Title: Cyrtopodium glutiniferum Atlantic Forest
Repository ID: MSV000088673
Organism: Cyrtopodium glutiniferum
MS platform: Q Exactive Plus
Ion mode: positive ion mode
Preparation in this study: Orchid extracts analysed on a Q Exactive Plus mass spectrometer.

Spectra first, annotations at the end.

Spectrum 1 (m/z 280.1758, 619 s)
99.0448[100] <C5H7O2+>
125.0966[75] <C8H13O+>
263.1633[69]
245.1359[66]
227.1272[63]
207.0658[54]
97.1019[51] <C7H13+>
189.1123[46] <C9H17O4+ (loss of C3H9NO2)>
149.0236[45]
81.0706[43] <C6H9+>
150.0268[39]
79.0549[36] <C6H7+>
105.0703[34] <C8H9+>
91.0548[33] <C7H7+>
252.1102[32]
107.0859[31] <C8H11+>
93.0705[30] <C7H9+>
122.0603[30]
107.0495[27] <C7H7O+>
83.0862[26] <C6H11+>
135.0809[26] <C9H11O+>
67.0548[24] <C5H7+>
95.0860[23] <C7H11+>
131.0859[22] <C10H11+>
246.1428[21]
137.0601[21] <C8H9O2+>
207.1020[20]
109.0654[13] <C7H9O+>
Spectrum 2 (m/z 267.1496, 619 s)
250.1233[100] <C17H16NO+ (loss of NH3)>
107.0497[34] <C7H7O+>
251.1267[25]
144.0812[18] <C10H10N+>
156.0812[15] <C11H10N+>
133.0652[13] <C9H9O+>
105.0704[5] <C8H9+>
250.1531[4]
73.0292[4]
108.0530[4]
Spectrum 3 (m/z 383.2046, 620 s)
383.2050[100] <C18H32NaO7+ precursor>
365.1945[13] <C18H30NaO6+ (loss of H2O)>
137.0600[4] <C8H9O2+>
366.1946[4]
203.1802[3] <C15H23+>
147.1171[3] <C11H15+>
107.0496[2] <C7H7O+>
230.1300[2]
248.1400[2]
260.1387[1]
221.0814[1]
205.0705[1]
181.0841[1] <C8H14NaO3+>
365.2379[1]
187.0605[1] <C8H11O5+>
195.1001[1] <C9H16NaO3+>
127.0396[1] <C6H7O3+>
203.1175[1]
95.0860[1] <C7H11+>
105.0706[1] <C8H9+>
81.0706[1] <C6H9+>
81.0344[1] <C5H5O+>
109.0284[1] <C6H5O2+>
70.0660[1]
85.0294[1] <C4H5O2+>
84.0810[1]
133.1017[1] <C10H13+>
119.0861[1] <C9H11+>
Spectrum 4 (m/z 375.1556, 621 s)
148.0396[100] <C8H6NO2+>
301.1190[99] <C16H17N2O4+ (loss of C3H6O2)>
166.0505[91] <C8H8NO3+>
343.1299[88] <C18H19N2O5+ (loss of CH4O)>
70.0660[78] <C4H8N+>
204.0661[62] <C11H10NO3+>
255.1135[31] <C15H15N2O2+>
283.1083[29] <C16H15N2O3+ (loss of C3H8O3)>
172.0397[27] <C10H6NO2+>
137.0600[23] <C8H9O2+>
166.0867[23] <C9H12NO2+>
273.1245[22] <C15H17N2O3+>
319.1299[21] <C16H19N2O5+ (loss of C3H4O)>
120.0813[21] <C8H10N+>
302.1222[20]
344.1331[18]
190.0504[16] <C10H8NO3+>
138.0916[10] <C8H12NO+>
108.0814[10] <C7H10N+>
203.0593[9]
217.1335[9]
149.0427[9]
110.0970[8] <C7H12N+>
375.1529[8] <C19H23N2O6+ precursor>
205.0689[7]
245.1291[7] <C14H17N2O2+>
136.0762[7] <C8H10NO+>
167.0536[7]
Spectrum 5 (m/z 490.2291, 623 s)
207.1385[100] <C13H19O2+>
151.0758[36] <C9H11O2+>
225.1492[32] <C13H21O3+>
107.0862[26] <C8H11+>
85.0292[26] <C4H5O2+>
149.0965[25] <C10H13O+>
123.0810[24] <C8H11O+>
127.0395[24] <C6H7O3+>
165.1279[24] <C11H17O+>
109.0654[22] <C7H9O+>
147.1174[19] <C11H15+>
179.1434[15] <C12H19O+>
105.0189[14] <C3H5O4+>
109.0291[13] <C6H5O2+>
189.1280[13] <C13H17O+>
208.1420[13]
81.0707[13] <C6H9+>
121.1017[12] <C9H13+>
167.1071[11] <C10H15O2+>
69.0344[10] <C4H5O+>
97.0291[9] <C5H5O2+>
105.0705[9] <C8H9+>
81.0343[8] <C5H5O+>
95.0862[7] <C7H11+>
87.0085[7] <C3H3O3+>
145.0495[6] <C6H9O4+>
99.0449[6] <C5H7O2+>
131.0860[6] <C10H11+>
Spectrum 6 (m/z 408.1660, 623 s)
201.0552[100] <C12H9O3+>
325.1073[45]
137.0600[43] <C8H9O2+>
355.1180[36]
365.1219[31]
219.0654[30] <C12H11O4+>
162.0681[27] <C10H10O2+•>
107.0500[21] <C7H7O+>
161.0598[18] <C10H9O2+>
147.0442[18] <C9H7O2+>
343.1180[16]
119.0496[14] <C8H7O+>
202.0582[12]
326.1096[12]
211.1334[11] <C12H19O3+>
91.0549[11] <C7H7+>
307.0961[10]
95.0862[9] <C7H11+>
337.1082[9] <C20H17O5+ (loss of H9NO3)>
356.1225[9]
265.0859[9]
121.0655[8] <C8H9O+>
127.0767[7] <C7H11O2+>
323.1142[7] <C16H19O7+ (loss of C4H7NO)>
86.0970[5]
183.0658[5] <C9H11O4+>
70.0658[5]
179.0709[5] <C10H11O3+>
Spectrum 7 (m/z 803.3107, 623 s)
803.3115[100] <C38H52NaO17+ precursor>
189.0527[91] <C9H10NaO3+>
444.1766[17] <C22H29NaO8+•>
641.2593[16] <C32H42NaO12+>
190.0575[11]
445.1830[9]
642.2632[7]
429.1539[6] <C21H26NaO8+>
413.1219[6] <C20H22NaO8+>
352.1143[6]
606.2301[6]
185.0427[5] <C6H10NaO5+>
457.1841[4]
Spectrum 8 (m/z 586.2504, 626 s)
245.1179[100] <C15H17O3+>
121.0653[36] <C8H9O+>
151.0758[21] <C9H11O2+>
246.1213[16]
137.0601[16] <C8H9O2+>
85.0292[13] <C4H5O2+>
145.0500[4] <C6H9O4+>
Spectrum 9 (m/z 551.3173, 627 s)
551.3180[100] <C24H44N6NaO7+ precursor>
438.2333[41] <C18H33N5NaO6+>
367.1959[18] <C12H27N6O7+>
254.1123[16] <C9H17N3NaO4+>
321.1903[11] <C11H25N6O5+>
421.2080[9] <C18H30N4NaO6+>
439.2352[8]
208.1061[3]
368.2007[2]
137.0605[2] <C8H9O2+>
350.1702[2] <C15H25N3NaO5+>
107.0499[2] <C7H7O+>
167.0712[2] <C9H11O3+>
181.0505[2] <C9H9O4+>
155.0435[2] <C4H8N2NaO3+>
86.0969[2] <C5H12N+>
236.1021[2] <C9H15N3NaO3+>
534.2883[2]
265.0883[2]
Spectrum 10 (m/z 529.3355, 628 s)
86.0972[100] <C5H12N+>
186.1244[81] <C8H16N3O2+>
72.0816[55] <C4H10N+>
327.2033[49]
214.1190[42] <C9H16N3O3+>
398.2433[30] <C20H34N2O6+•>
141.1026[23] <C7H13N2O+>
127.0870[22] <C6H11N2O+>
169.0974[21] <C8H13N2O2+>
70.0658[20] <C4H8N+>
185.1293[16] <C9H17N2O2+>
367.2073[12]
316.2227[10]
107.0495[9] <C7H7O+>
529.3336[9] <C24H45N6O7+ precursor>
328.2054[7]
187.1280[7]
157.1336[6] <C8H17N2O+>
229.1539[6]
215.1228[5]
288.1887[5]
203.1405[5] <C9H19N2O3+>
225.2621[5]
84.0815[5] <C5H10N+>
380.3362[4]
Spectrum 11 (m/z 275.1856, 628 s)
239.1647[100] <C14H23O3+ (loss of 2 H2O)>
95.0863[91] <C7H11+>
69.0707[66] <C5H9+>
81.0707[59] <C6H9+>
197.1539[58] <C12H21O2+ (loss of C2H6O3)>
161.1331[52] <C12H17+>
221.1546[52] <C14H21O2+ (loss of 3 H2O)>
169.0866[47]
93.0705[44] <C7H9+>
119.0860[44] <C9H11+>
67.0550[42] <C5H7+>
125.0602[42] <C7H9O2+>
155.0709[41]
135.1175[30] <C10H15+>
179.1438[28] <C12H19O+ (loss of C2H8O4)>
240.1684[28]
55.0550[28] <C4H7+>
105.0705[28] <C8H9+>
85.0291[27] <C4H5O2+>
113.0965[27] <C7H13O+>
91.0548[25] <C7H7+>
79.0549[24] <C6H7+>
133.1015[24] <C10H13+>
175.1484[22] <C13H19+>
109.1016[22] <C8H13+>
107.0496[22] <C7H7O+>
257.1750[21]
83.0498[19] <C5H7O+>
Spectrum 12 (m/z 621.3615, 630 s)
136.0761[100] <C8H10NO+>
86.0972[61] <C5H12N+>
72.0816[55] <C4H10N+>
621.3619[29] <C30H49N6O8+ precursor>
185.1655[26] <C10H21N2O+>
189.0528[24] <C7H5N6O+>
131.0495[21] <C9H7O+>
409.2094[21] <C19H29N4O6+>
459.2021[20] <C23H29N3O7+•>
163.0757[15] <C10H11O2+>
213.1606[14] <C11H21N2O2+>
246.1456[13] <C10H20N3O4+>
460.2056[13]
278.1136[12] <C11H14N6O3+•>
132.0528[11]
137.0599[10] <C8H9O2+>
233.0920[10] <C10H11N5O2+•>
376.2250[10] <C20H30N3O4+>
490.2657[10]
164.0712[9] <C9H10NO2+>
91.0547[8] <C7H7+>
137.0795[8]
84.0813[8] <C5H10N+>
119.0497[7] <C8H7O+>
166.0864[7] <C9H12NO2+>
87.0560[7] <C3H7N2O+>
187.1092[6] <C8H15N2O3+>
Spectrum 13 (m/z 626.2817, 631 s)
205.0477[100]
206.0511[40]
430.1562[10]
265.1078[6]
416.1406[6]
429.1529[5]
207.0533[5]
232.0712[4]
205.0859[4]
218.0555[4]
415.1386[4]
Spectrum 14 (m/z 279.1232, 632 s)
149.0237[100] <C8H5O3+>
137.0602[32] <C8H9O2+>
91.0549[17] <C7H7+>
57.0708[12] <C4H9+>
105.0706[11] <C8H9+>
117.0704[11] <C9H9+>
150.0271[9]
163.0757[8] <C10H11O2+>
252.1026[8]
156.0807[8]
117.0553[7] <C5H9O3+>
131.0497[7] <C9H7O+>
120.0809[6]
168.0423[5]
247.1127[5]
175.0756[5] <C11H11O2+>
151.0758[5] <C9H11O2+>
187.0759[4] <C12H11O2+ (loss of C3H8O3)>
147.0809[4] <C10H11O+>
133.0650[4] <C9H9O+>
165.0909[4] <C10H13O2+>
Spectrum 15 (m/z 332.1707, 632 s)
153.0914[100] <C9H13O2+>
121.0653[45] <C8H9O+>
85.0292[40] <C4H5O2+>
315.1339[26]
84.0452[19]
137.0602[19] <C8H9O2+>
93.0707[17] <C7H9+>
167.0708[17] <C9H11O3+>
145.0499[14] <C6H9O4+>
130.0505[12]
154.0954[10]
127.0395[10] <C6H7O3+>
97.0292[10] <C5H5O2+>
227.1184[9]
102.0559[8]
69.0344[7] <C4H5O+>
314.1630[7]
98.9847[7]
287.1385[6]
107.0496[5] <C7H7O+>
148.0605[5]
61.0292[5] <C2H5O2+>
180.0871[4] <C6H14NO5+>
168.0653[4]
81.0341[4] <C5H5O+>
Spectrum 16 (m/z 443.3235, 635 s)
86.0971[100] <C5H12N+>
72.0816[35] <C4H10N+>
231.1709[31] <C11H23N2O3+>
213.1602[25] <C11H21N2O2+>
185.1655[22] <C10H21N2O+>
326.2447[14] <C17H32N3O3+>
443.3238[7] <C22H43N4O5+ precursor>
87.1004[5]
232.1740[5]
199.1811[4] <C11H23N2O+>
70.0660[4] <C4H8N+>
Spectrum 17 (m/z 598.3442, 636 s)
221.1906[100] <C15H25O+>
135.1173[62] <C10H15+>
81.0707[48] <C6H9+>
203.1800[43] <C15H23+>
107.0498[39] <C7H7O+>
119.0860[37] <C9H11+>
421.2204[37]
143.1070[33] <C8H15O2+>
133.1018[25] <C10H13+>
107.0861[24] <C8H11+>
109.1019[23] <C8H13+>
105.0706[22] <C8H9+>
239.2013[22] <C15H27O2+>
205.0866[18] <C12H13O3+>
93.0706[18] <C7H9+>
95.0863[17] <C7H11+>
127.1121[16] <C8H15O+>
419.2067[16]
222.1943[15]
265.1074[15]
147.1168[15] <C11H15+>
161.1329[14] <C12H17+>
173.0598[13] <C11H9O2+>
123.1175[12] <C9H15+>
167.0713[12] <C9H11O3+>
203.0539[12]
70.0660[11]
85.0291[10] <C4H5O2+>
Spectrum 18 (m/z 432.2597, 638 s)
107.0497[100] <C7H7O+>
188.0711[98] <C11H10NO2+>
123.0446[45] <C7H7O2+>
311.1399[44]
130.0656[43] <C9H8N+>
294.1131[40]
416.1506[37]
106.0505[32] <C3H8NO3+>
146.0605[30] <C9H8NO+>
310.1079[22]
60.0453[15] <C2H6NO+>
109.0654[15] <C7H9O+>
250.0866[14]
91.0550[11] <C7H7+>
396.2395[11] <C21H34NO6+ (loss of 2 H2O)>
378.2278[11]
70.0660[10] <C4H8N+>
432.2560[9]
414.2498[7] <C21H36NO7+ (loss of H2O)>
86.0971[7] <C5H12N+>
81.0707[6] <C6H9+>
88.0400[6] <C3H6NO2+>
144.0811[6] <C10H10N+>
179.0699[6]
145.0628[5]
85.0293[5] <C4H5O2+>
127.0869[5]
415.2510[5]
Spectrum 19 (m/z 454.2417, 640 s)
454.2432[100] <C21H37NNaO8+ precursor>
277.1785[18] <C15H26NaO3+>
349.1994[16] <C18H30NaO5+>
436.2318[11] <C21H35NNaO7+ (loss of H2O)>
437.1707[11]
107.0499[11] <C7H7O+>
392.2429[8] <C20H35NNaO5+ (loss of CH2O3)>
275.1615[7]
350.2025[4]
367.2107[4] <C18H32NaO6+ (loss of C3H5NO2)>
70.0659[4] <C4H8N+>
437.2281[4]
203.0536[2] <C6H12NaO6+>
130.0656[2] <C9H8N+>
99.0447[2] <C5H7O2+>
385.1844[2] <C17H30NaO8+ (loss of C4H7N)>
393.2408[2]
188.0707[2] <C11H10NO2+>
81.0343[2] <C5H5O+>
349.1389[2]
84.0814[1] <C5H10N+>
236.1077[1] <C16H14NO+>
137.0604[1] <C8H9O2+>
374.2297[1]
437.1150[1]
283.1075[1]
67.0547[1] <C5H7+>
172.1092[1]
Spectrum 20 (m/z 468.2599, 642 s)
167.0708[100] <C9H11O3+>
405.1918[68] <C22H29O7+ (loss of C2H9NO)>
468.2601[64] <C24H38NO8+ precursor>
406.1968[21]
387.1819[19] <C22H27O6+ (loss of C2H11NO2)>
193.0866[17] <C11H13O3+>
355.1544[14]
168.0745[11]
423.2036[10] <C22H31O8+ (loss of C2H7N)>
163.0760[9] <C10H11O2+>
161.0603[8] <C10H9O2+>
107.0495[6] <C7H7O+>
237.1129[4] <C13H17O4+>
388.1856[4]
Spectrum 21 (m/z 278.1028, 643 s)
131.0496[100] <C9H7O+>
149.0238[85] <C8H5O3+>
221.0813[36] <C12H13O4+ (loss of C2H3NO)>
278.1012[31] <C14H16NO5+ precursor>
181.0502[27] <C9H9O4+ (loss of C5H7NO)>
103.0550[15] <C8H7+>
161.0598[15] <C10H9O2+>
57.0708[10] <C4H9+>
133.0656[9] <C9H9O+>
132.0530[9]
130.0505[8] <C5H8NO3+>
189.0547[6] <C11H9O3+ (loss of C3H7NO2)>
193.0861[5] <C11H13O3+ (loss of C3H3NO2)>
105.0701[4] <C8H9+>
Spectrum 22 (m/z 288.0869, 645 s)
288.0874[100] <C15H14NO5+ precursor>
227.0583[25] <C13H9NO3+•>
244.0611[14] <C13H10NO4+ (loss of C2H4O)>
245.0681[12]
228.0643[9]
235.1335[7]
202.0502[7] <C11H8NO3+ (loss of C4H6O2)>
253.1442[6]
217.1226[6]
260.0920[5]
273.0640[5] <C14H11NO5+•>
121.0654[5] <C8H9O+>
200.0711[4] <C12H10NO2+ (loss of C3H4O3)>
259.0848[4] <C14H13NO4+•>
199.0631[3] <C12H9NO2+•>
147.1175[3]
229.0728[3]
170.0603[3] <C11H8NO+>
216.0659[3] <C12H10NO3+ (loss of C3H4O2)>
193.1230[3]
255.0536[3] <C14H9NO4+•>
95.0863[3]
93.0706[2] <C7H9+>
81.0707[2] <C6H9+>
175.1124[2]
211.1336[2]
246.0724[2]
199.1125[2]

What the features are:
1 (280.1758): The ion is C12H26NO6+. (p = 0.99)
2 (267.1496): The ion is C17H19N2O+. Class: Indoles and derivatives.
3 (383.2046): C18H32NaO7+; most likely C18H32O7 as [M+Na]+. No structure assigned.
4 (375.1556): C19H23N2O6+; most likely C19H22N2O6 as [M+H]+. No structure assigned. (p = 0.82)
5 (490.2291): C22H36NO11+; most likely C22H32O11 as [M+NH4]+. No structure assigned. (p = 0.98)
6 (408.1660): C20H26NO8+; most likely C20H22O8 as [M+NH4]+. No structure assigned.
7 (803.3107): C38H52NaO17+; most likely C38H52O17 as [M+Na]+. No structure assigned. Class: Lignan glycosides. (p = 0.98).
Chance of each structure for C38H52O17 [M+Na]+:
  COc1cc(C(O)C(CO)Oc2c(OC)cc(CC(CO)C(CO)Cc3cc(OC)c(OC4OC(CO)C(O)C(O)C4O)c(OC)c3)cc2OC)ccc1O (in silico), p=0.14
  none of these, p=0.86
8 (586.2504): C27H40NO13+; most likely C27H36O13 as [M+NH4]+. No structure assigned. Class: Stilbenes. (p = 1.00)
9 (551.3173): C24H44N6NaO7+; most likely C24H44N6O7 as [M+Na]+. No structure assigned. Class: Carboxylic acids and derivatives. Another ion of the same compound would help confirm this. (p = 0.92)
10 (529.3355): C24H45N6O7+; most likely C24H44N6O7 as [M+H]+. No structure assigned. Class: Carboxylic acids and derivatives.
11 (275.1856): C14H27O5+; most likely C14H26O5 as [M+H]+. No structure assigned.
12 (621.3615): C30H49N6O8+; most likely C30H48N6O8 as [M+H]+. No structure assigned.
13 (626.2817): Not annotated.
14 (279.1232): C15H19O5+; most likely C15H18O5 as [M+H]+. No structure assigned. (p = 0.97)
15 (332.1707): C15H26NO7+; most likely C15H22O7 as [M+NH4]+. No structure assigned. (p = 0.99)
16 (443.3235): C22H43N4O5+; most likely C22H42N4O5 as [M+H]+. No structure assigned. Class: Polypeptides.
Chance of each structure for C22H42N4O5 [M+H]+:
  CC(C)CC(NC(=O)C(NC(=O)C(CC(C)C)NC(=O)C(N)C(C)C)C(C)C)C(=O)O, p=0.11
  none of these, p=0.89
17 (598.3442): C27H52NO13+; most likely C27H48O13 as [M+NH4]+. No structure assigned. (p = 0.99)
18 (432.2597): C21H38NO8+; most likely C21H37NO8 as [M+H]+. No structure assigned. (p = 0.96)
19 (454.2417): C21H37NNaO8+; most likely C21H37NO8 as [M+Na]+. No structure assigned. (p = 0.95)
20 (468.2599): C24H38NO8+; most likely C24H34O8 as [M+NH4]+. No structure assigned. (p = 0.94).
Chance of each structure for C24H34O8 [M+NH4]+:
  COCC(Cc1cc(OC)c(O)c(OC)c1)C(COC)Cc1cc(OC)c(O)c(OC)c1 (in silico), p=0.15
  none of these, p=0.85
21 (278.1028): The ion is C14H16NO5+.
22 (288.0869): C15H14NO5+; most likely C15H13NO5 as [M+H]+. No structure assigned. (p = 0.98)
